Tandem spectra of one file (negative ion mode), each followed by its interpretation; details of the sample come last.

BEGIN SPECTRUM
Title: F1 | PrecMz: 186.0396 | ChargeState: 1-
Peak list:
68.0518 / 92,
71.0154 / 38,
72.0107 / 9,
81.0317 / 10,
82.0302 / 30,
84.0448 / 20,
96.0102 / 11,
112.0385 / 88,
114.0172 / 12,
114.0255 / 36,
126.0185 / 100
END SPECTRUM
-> Best ion formula, uncertain: C7H8NO5-. Estimated probability 0.74. Observed at 399 s. Collision energy 30.
Peak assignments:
  68.0518 C4H6N-
  71.0154 C3H3O2-
  72.0107 C2H2NO2-
  82.0302 C4H4NO-
  84.0448 C4H6NO-
  96.0102 C4H2NO2-
  112.0385 C5H6NO2-
  126.0185 C5H4NO3-

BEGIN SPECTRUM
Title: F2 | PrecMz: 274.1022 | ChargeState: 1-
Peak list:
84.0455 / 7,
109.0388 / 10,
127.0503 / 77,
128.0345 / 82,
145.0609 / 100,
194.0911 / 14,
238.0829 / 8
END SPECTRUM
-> Composition C10H16N3O6-; not identified further. Likely class: Carboxylic acids and derivatives. Estimated probability 1.00. Observed at 416 s. Collision energy 30.
Peak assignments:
  84.0455 C4H6NO-
  109.0388 C5H5N2O-
  127.0503 C5H7N2O2-
  128.0345 C5H6NO3-
  145.0609 C5H9N2O3-
  238.0829 C10H12N3O4-

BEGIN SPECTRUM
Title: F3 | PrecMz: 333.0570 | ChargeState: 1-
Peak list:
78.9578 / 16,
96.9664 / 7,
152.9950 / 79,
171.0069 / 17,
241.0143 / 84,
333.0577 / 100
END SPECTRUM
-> Likely formula C9H19O11P ([M-H]-, ion C9H18O11P-). Likely class: Glycerophospholipids. Estimated probability 1.00. Observed at 417 s. Collision energy 30.
Candidates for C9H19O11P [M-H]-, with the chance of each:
  Glycerylphosphoinositol, O=P(O)(OCC(O)CO)OC1C(O)C(O)C(O)C(O)C1O, p=0.49
  O=P(O)(OCC(O)CO)OC1OC(CO)C(O)C(O)C1O, p=0.07
  O=P(O)(OC(CO)CO)OC1C(O)C(O)C(O)C(O)C1O (in silico), p=0.03
  something else, p=0.41
Peak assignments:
  78.9578 O3P-
  152.9950 C3H6O5P-
  171.0069 C3H8O6P-
  241.0143 C6H10O8P-
  333.0577 C9H18O11P- precursor

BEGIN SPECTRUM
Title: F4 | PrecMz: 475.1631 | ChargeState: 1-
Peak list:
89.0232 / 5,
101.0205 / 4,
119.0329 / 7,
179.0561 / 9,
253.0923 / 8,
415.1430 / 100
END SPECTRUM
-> Likely formula C15H28O13 ([M+CH3COO]-, ion C17H31O15-). Likely class: Glycerolipids. Estimated probability 0.96. Observed at 418 s. Collision energy 30.
Candidates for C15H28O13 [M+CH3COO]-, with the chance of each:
  OCC1OC(OCC(O)COC2OC(CO)C(O)C(O)C2O)C(O)C(O)C1O, p=0.08
  OCC(O)C(O)C1OC(CO)C(OC2OC(CO)C(O)C(O)C2O)C(O)C1O, p=0.03
  something else, p=0.89
Peak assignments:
  89.0232 C3H5O3-
  119.0329 C4H7O4-
  179.0561 C6H11O6-
  253.0923 C9H17O8-
  415.1430 C15H27O13-

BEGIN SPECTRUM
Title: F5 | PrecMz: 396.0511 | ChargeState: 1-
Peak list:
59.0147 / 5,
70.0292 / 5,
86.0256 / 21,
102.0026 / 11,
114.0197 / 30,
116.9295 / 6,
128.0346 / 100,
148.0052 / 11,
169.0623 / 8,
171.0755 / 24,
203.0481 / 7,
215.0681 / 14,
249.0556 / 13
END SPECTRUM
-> Likely formula C12H19N3O8S2 ([M-H]-, ion C12H18N3O8S2-). Likely class: Carboxylic acids and derivatives. Estimated probability 0.99. Observed at 425 s. Collision energy 30.
Candidates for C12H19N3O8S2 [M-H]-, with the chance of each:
  NC(CCC(=O)NC(CSSCC(NC=O)C(=O)O)C(=O)O)C(=O)O (in silico), p=0.16
  something else, p=0.84
Peak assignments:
  59.0147 C2H3O2-
  70.0292 C3H4NO-
  86.0256 C3H4NO2-
  102.0026 C3H4NOS-
  114.0197 C4H4NO3-
  128.0346 C5H6NO3-
  169.0623 C7H9N2O3-
  171.0755 C7H11N2O3-
  249.0556 C8H13N2O5S-

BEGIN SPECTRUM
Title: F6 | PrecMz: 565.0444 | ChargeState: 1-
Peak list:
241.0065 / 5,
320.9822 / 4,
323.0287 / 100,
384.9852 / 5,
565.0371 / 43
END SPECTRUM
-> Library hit: Uridine diphosphate glucose; C15H24N2O17P2; [M-H]-; O=c1ccn(C2OC(COP(=O)(O)OP(=O)(O)OC3OC(CO)C(O)C(O)C3O)C(O)C2O)c(=O)[nH]1. A positional isomer or stereoisomer could give the same spectrum. Compound class: Nucleosides, nucleotides, and analogues > Pyrimidine nucleotides. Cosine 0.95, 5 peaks. Observed at 425 s. Collision energy 30.
Peak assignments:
  384.9852 C9H11N2O11P2-

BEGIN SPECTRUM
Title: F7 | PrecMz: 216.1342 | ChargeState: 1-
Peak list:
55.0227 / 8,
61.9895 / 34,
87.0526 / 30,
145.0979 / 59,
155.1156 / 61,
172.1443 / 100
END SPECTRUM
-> Composition C9H18N3O3-; not identified further. Likely class: Carboxylic acids and derivatives. Estimated probability 1.00. Observed at 430 s. Collision energy 30.
Peak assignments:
  145.0979 C6H13N2O2-
  172.1443 C8H18N3O-

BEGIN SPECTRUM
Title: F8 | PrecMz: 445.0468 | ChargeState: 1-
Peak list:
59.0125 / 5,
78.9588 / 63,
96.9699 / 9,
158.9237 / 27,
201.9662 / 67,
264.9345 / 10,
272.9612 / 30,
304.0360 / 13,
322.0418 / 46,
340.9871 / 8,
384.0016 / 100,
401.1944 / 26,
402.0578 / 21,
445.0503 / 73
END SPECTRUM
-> [M-H]- of C11H20N4O11P2: Cdp-ethanolamine, NCCOP(=O)(O)OP(=O)(O)OCC1OC(n2ccc(N)nc2=O)C(O)C1O, or an isomer much like it. Likely class: Pyrimidine nucleotides. Estimated probability 0.99. Observed at 432 s. Collision energy 30.
Candidates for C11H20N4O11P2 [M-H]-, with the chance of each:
  Cdp-ethanolamine, NCCOP(=O)(O)OP(=O)(O)OCC1OC(n2ccc(N)nc2=O)C(O)C1O, p=0.47
  something else, p=0.53
Peak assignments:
  78.9588 O3P-
  96.9699 H2O4P-
  384.0016 C9H12N3O10P2-
  445.0503 C11H19N4O11P2- precursor

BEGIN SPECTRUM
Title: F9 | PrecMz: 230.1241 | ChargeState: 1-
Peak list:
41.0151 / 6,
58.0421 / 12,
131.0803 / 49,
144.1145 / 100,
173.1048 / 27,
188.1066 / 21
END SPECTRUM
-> Likely formula C8H17N5O3 ([M-H]-, ion C8H16N5O3-). Likely class: Carboxylic acids and derivatives. Estimated probability 0.96. Observed at 439 s. Collision energy 30.
Candidates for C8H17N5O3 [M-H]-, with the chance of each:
  Gly-Arg, N=C(N)NCCCC(NC(=O)CN)C(=O)O, p=0.46
  something else, p=0.54
Peak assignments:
  144.1145 C6H14N3O-
  173.1048 C6H13N4O2-

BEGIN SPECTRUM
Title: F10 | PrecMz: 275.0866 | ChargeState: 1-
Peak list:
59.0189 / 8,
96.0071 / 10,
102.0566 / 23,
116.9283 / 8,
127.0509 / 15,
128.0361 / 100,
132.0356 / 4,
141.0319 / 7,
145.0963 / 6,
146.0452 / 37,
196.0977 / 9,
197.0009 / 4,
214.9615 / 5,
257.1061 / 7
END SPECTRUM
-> Composition C10H15N2O7-; not identified further. Likely class: Carboxylic acids and derivatives. Estimated probability 1.00. Observed at 440 s. Collision energy 30.
Peak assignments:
  102.0566 C4H8NO2-
  127.0509 C5H7N2O2-
  128.0361 C5H6NO3-
  141.0319 C5H5N2O3-
  145.0963 C6H13N2O2-
  146.0452 C5H8NO4-

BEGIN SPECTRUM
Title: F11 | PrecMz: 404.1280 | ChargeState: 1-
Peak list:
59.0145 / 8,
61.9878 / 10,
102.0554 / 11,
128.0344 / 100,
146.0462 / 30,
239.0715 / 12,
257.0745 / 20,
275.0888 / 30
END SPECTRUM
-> Composition C15H22N3O10-; not identified further. Likely class: Carboxylic acids and derivatives. Estimated probability 0.99. Observed at 473 s. Collision energy 30.
Peak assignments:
  59.0145 C2H3O2-
  102.0554 C4H8NO2-
  128.0344 C5H6NO3-
  146.0462 C5H8NO4-
  275.0888 C10H15N2O7-

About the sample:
Acquired on: ABI Sciex 6600 TripleTOF
Method: HILIC, negative mode
Run type: pooled QC
Run details: chromatography: HILIC; ACQUITY UPLC BEH Amide (100 x 2.1mm,1.7um); material: Holobiont; sample source: holobiont
Data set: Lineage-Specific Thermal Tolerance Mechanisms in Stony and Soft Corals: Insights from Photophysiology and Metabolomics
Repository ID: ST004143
